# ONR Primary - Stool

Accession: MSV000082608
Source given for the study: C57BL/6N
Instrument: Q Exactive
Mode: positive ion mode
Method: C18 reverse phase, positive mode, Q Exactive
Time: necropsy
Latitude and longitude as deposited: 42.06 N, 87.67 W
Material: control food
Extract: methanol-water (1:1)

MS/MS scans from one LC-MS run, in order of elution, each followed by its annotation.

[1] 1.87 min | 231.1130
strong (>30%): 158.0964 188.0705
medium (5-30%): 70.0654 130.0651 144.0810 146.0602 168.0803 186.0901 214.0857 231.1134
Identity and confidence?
Fragments: 188.0705 C11H10NO2+, 158.0964 C11H12N+. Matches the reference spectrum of Tetrahydroharman-3-carboxylic acid. Formula C13H14N2O2, ion [M+H]+, structure CC1NC(C(=O)O)Cc2c1[nH]c1ccccc21. Class: Alkaloids and derivatives / Harmala alkaloids.

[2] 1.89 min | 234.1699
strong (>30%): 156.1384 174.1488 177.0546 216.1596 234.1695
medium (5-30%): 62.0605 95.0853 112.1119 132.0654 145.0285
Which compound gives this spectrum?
Ion C11H24NO4+, likely [M+H]+ of C11H23NO4; structure open.
Candidates for C11H23NO4 [M+H]+, with the chance of each: CCCCCC(O)C(CC(=O)O)NCCO (in silico), p=0.10; something else, p=0.90

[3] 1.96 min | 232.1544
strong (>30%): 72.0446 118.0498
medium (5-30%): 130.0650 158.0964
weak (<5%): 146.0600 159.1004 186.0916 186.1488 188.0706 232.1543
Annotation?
Best ion formula, uncertain: C11H22NO4+.

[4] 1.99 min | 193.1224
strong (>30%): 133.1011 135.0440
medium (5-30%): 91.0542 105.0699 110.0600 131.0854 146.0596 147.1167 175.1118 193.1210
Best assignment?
Ion formula C12H17O2+; adduct and structure open.
Candidates for C12H16O2 [M+H]+, with the chance of each: CC(=O)OC1CC2CC1C1CC=CC21, p=0.21; C=C(C)C1C=CC2(C)OC(=O)CC2C1, p=0.06; something else, p=0.73

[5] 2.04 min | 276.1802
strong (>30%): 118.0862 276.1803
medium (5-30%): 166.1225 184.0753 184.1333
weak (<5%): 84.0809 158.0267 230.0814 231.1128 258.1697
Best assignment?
Fragment formulas: 258.1697 C13H24NO4+, 184.1333 C10H18NO2+, 166.1225 C10H16NO+, 118.0862 C5H12NO2+. Best ion formula, uncertain: C13H26NO5+.

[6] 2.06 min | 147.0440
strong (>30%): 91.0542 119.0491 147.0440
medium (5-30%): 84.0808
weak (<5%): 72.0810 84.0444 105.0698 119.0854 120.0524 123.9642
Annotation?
Ion formula C9H7O2+; adduct and structure open. May be an in-source fragment.

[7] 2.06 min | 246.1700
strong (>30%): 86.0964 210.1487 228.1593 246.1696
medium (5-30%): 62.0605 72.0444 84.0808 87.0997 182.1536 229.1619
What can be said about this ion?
Peaks explained: 228.1593 C12H22NO3+, 210.1487 C12H20NO2+, 86.0964 C5H12N+. Ion formula C12H24NO4+; adduct and structure open.

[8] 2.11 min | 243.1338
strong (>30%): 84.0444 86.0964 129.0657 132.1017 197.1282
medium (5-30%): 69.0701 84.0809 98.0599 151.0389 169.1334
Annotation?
Main product ions: 197.1282 C10H17N2O2+, 86.0964 C5H12N+, 84.0444 C4H6NO+. Ion C11H19N2O4+, likely [M+H]+ of C11H18N2O4; structure open. Likely class: Carboxylic acids and derivatives.
Candidates for C11H18N2O4 [M+H]+, with the chance of each: 3-(5-butan-2-yl-3,6-dioxopiperazin-2-yl)propanoic acid, CCC(C)C1NC(=O)C(CCC(=O)O)NC1=O, p=0.06; PyroglutamylIsoleucine, CCC(C)C(NC(=O)C1CCC(=O)N1)C(=O)O, p=0.06; Pyroglutamylleucine, CC(C)CC(NC(=O)C1CCC(=O)N1)C(=O)O, p=0.05; something else, p=0.83

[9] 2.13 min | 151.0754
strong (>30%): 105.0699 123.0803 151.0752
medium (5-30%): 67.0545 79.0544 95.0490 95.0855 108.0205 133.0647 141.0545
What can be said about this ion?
Ion formula C9H11O2+; adduct and structure open.

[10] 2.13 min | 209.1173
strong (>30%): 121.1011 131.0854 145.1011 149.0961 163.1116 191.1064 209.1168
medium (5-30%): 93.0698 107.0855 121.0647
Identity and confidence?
Fragments: 191.1064 C12H15O2+, 163.1116 C11H15O+, 149.0961 C10H13O+, 145.1011 C11H13+, 131.0854 C10H11+, 121.1011 C9H13+. Ion formula C12H17O3+; adduct and structure open.

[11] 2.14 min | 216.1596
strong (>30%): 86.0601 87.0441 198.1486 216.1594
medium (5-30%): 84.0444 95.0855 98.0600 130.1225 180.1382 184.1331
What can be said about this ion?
Ion C11H22NO3+, likely [M+H]+ of C11H21NO3; structure open. Likely class: Carboxylic acids and derivatives.

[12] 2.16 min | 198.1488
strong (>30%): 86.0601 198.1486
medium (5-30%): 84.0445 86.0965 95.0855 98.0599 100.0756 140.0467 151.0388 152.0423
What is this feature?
Ion formula C11H20NO2+; adduct and structure open.

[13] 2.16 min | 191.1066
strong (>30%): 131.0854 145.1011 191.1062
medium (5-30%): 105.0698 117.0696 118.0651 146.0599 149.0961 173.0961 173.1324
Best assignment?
Fragment formulas: 145.1011 C11H13+, 131.0854 C10H11+. Ion formula C12H15O2+; adduct and structure open. May be an in-source fragment. May be an in-source fragment of 10.

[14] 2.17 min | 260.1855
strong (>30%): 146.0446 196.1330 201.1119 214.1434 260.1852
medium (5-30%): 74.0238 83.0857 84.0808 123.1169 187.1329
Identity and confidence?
Ion formula C13H26NO4+; adduct and structure open.

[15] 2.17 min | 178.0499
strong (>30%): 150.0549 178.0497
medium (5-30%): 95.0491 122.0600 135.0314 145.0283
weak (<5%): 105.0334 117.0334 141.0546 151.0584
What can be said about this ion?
Ion C9H8NO3+, likely [M+H]+ of C9H7NO3; structure open.
Candidates for C9H7NO3 [M+H]+, with the chance of each: 5-Methoxyisatin, COc1ccc2c(c1)C(=O)C(=O)N2, p=0.18; something else, p=0.82

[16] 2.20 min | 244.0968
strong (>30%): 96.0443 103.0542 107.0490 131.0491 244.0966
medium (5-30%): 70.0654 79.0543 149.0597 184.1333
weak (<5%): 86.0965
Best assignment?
Ion formula C14H14NO3+; adduct and structure open. Likely class: Phenylpropanoic acids.
Candidates for C14H14NO3 [M]+, with the chance of each: 2-(3-hydroxypyridin-1-ium-1-yl)-3-phenylpropanoate, O=C(O)C(Cc1ccccc1)[n+]1cccc(O)c1, p=0.30; something else, p=0.70

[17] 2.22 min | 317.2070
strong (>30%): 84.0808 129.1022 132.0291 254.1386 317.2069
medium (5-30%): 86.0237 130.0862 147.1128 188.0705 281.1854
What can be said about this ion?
Ion C15H29N2O5+, likely [M+H]+ of C15H28N2O5; structure open.
Candidates for C15H28N2O5 [M+H]+, with the chance of each: 9-[[(1S)-5-amino-1-carboxypentyl]amino]-9-oxononanoic acid, NCCCCC(NC(=O)CCCCCCCC(=O)O)C(=O)O (in silico), p=0.17; 9-[[(5S)-5-amino-5-carboxypentyl]amino]-9-oxononanoic acid, NC(CCCCNC(=O)CCCCCCCC(=O)O)C(=O)O, p=0.11; something else, p=0.72

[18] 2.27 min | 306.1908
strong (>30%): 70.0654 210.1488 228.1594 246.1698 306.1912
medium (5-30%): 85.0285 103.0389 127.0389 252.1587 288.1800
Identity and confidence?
Ion formula C14H28NO6+; adduct and structure open.

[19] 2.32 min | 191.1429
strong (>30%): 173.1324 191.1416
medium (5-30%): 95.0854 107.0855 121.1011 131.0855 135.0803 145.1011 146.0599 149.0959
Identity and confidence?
Ion formula C13H19O+; adduct and structure open.

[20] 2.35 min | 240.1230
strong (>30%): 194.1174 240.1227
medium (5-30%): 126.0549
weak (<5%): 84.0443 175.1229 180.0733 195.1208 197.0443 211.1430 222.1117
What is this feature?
Ion C12H18NO4+, likely [M+H]+ of C12H17NO4; structure open. Likely class: Carboxylic acids and derivatives.

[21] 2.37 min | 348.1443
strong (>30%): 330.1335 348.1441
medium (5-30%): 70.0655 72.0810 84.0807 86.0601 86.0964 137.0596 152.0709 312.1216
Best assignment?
Ion C18H22NO6+, likely [M+H]+ of C18H21NO6; structure open.

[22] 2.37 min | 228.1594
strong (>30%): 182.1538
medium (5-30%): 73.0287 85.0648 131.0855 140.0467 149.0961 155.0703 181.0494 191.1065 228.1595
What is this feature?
Ion C12H22NO3+, likely [M+H]+ of C12H21NO3; structure open.

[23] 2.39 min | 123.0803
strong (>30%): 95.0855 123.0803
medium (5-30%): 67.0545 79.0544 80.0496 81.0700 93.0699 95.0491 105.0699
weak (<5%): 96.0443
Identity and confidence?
Ion formula C8H11O+; adduct and structure open.

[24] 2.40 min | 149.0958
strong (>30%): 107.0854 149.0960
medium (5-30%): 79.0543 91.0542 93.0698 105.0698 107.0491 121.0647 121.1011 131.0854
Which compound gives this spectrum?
Ion formula C10H13O+; adduct and structure open.

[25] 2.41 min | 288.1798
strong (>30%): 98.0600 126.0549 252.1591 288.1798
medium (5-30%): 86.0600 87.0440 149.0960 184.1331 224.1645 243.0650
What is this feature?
Ion C14H26NO5+, likely [M+H]+ of C14H25NO5; structure open.

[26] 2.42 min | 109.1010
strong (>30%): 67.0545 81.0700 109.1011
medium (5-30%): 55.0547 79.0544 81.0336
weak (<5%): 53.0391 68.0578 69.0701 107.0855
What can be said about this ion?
Ion formula C8H13+; adduct and structure open.

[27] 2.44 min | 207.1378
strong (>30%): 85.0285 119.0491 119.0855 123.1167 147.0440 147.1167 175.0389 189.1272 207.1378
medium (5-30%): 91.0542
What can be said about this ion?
Peaks explained: 189.1272 C13H17O+, 147.1167 C11H15+, 123.1167 C9H15+, 85.0285 C4H5O2+. Ion formula C13H19O2+; adduct and structure open.

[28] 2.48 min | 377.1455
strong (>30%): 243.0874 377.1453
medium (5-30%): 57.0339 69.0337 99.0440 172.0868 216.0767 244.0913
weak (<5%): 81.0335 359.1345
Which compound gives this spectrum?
Assigned ions: 243.0874 C12H11N4O2+, 216.0767 C11H10N3O2+, 172.0868 C10H10N3+, 99.0440 C5H7O2+, 69.0337 C4H5O+, 57.0339 C3H5O+. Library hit: Riboflavin; C17H20N4O6; [M+H]+; Cc1cc2nc3c(=O)[nH]c(=O)nc-3n(CC(O)C(O)C(O)CO)c2cc1C. Compound class: Organoheterocyclic compounds / Pteridines and derivatives.

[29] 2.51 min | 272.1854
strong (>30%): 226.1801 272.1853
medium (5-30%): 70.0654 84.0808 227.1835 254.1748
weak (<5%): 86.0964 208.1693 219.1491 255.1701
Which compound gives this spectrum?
Ion C14H26NO4+, likely [M+H]+ of C14H25NO4; structure open. Likely class: Carboxylic acids and derivatives.

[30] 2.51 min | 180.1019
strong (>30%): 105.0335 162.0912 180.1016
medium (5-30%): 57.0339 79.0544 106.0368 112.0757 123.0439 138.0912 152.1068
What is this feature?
Assigned ions: 162.0912 C10H12NO+, 152.1068 C9H14NO+, 112.0757 C6H10NO+, 105.0335 C7H5O+. Ion formula C10H14NO2+; adduct and structure open.

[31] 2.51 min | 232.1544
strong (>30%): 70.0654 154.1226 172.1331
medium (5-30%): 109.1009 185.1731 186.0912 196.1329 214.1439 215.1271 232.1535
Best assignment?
Ion formula C11H22NO4+; adduct and structure open.

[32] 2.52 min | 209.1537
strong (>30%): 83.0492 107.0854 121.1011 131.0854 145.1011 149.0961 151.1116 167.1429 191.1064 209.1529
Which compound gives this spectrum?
Ion formula C13H21O2+; adduct and structure open.

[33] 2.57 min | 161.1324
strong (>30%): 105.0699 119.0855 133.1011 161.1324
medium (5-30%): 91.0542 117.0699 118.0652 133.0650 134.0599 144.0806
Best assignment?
Ion formula C12H17+; adduct and structure open.
Candidates for C12H18O [M+H-H2O]+, with the chance of each: 1-ethenyl-2-methyl-5-prop-1-en-2-ylcyclohex-2-en-1-ol, C=CC1(O)CC(C(=C)C)CC=C1C, p=0.08; CC1(C)C2CC=C(C3(O)CC3)C1C2, p=0.07; 3-(6,6-dimethyl-2-bicyclo[3.1.1]hept-2-enyl)prop-2-en-1-ol, CC1(C)C2CC=C(C=CCO)C1C2, p=0.04; 4,7-dimethyl-2,3,4,4a,5,6-hexahydronaphthalen-2-ol, CC1=CC2=CC(O)CC(C)C2CC1, p=0.03; something else, p=0.78

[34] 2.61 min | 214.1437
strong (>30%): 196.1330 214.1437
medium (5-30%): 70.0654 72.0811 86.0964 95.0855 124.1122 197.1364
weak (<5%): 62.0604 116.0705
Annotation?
Ion formula C11H20NO3+; adduct and structure open.

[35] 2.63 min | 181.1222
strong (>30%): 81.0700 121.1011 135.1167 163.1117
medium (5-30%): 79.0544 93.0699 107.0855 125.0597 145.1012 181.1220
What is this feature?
Ion C11H17O2+, likely [M+H]+ of C11H16O2; structure open.

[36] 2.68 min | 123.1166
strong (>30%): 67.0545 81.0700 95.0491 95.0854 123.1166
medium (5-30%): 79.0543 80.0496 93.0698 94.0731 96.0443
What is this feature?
Ion formula C9H15+; adduct and structure open.

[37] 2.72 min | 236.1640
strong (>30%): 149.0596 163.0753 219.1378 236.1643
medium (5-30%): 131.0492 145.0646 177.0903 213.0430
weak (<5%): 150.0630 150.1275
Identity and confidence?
Ion formula C14H22NO2+; adduct and structure open. Likely class: Tetrahydroisoquinolines.

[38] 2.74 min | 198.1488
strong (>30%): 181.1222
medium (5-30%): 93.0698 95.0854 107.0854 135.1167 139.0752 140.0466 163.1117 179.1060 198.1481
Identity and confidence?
Fragment formulas: 181.1222 C11H17O2+, 163.1117 C11H15O+, 135.1167 C10H15+, 107.0854 C8H11+, 95.0854 C7H11+, 93.0698 C7H9+. Ion formula C11H20NO2+; adduct and structure open.
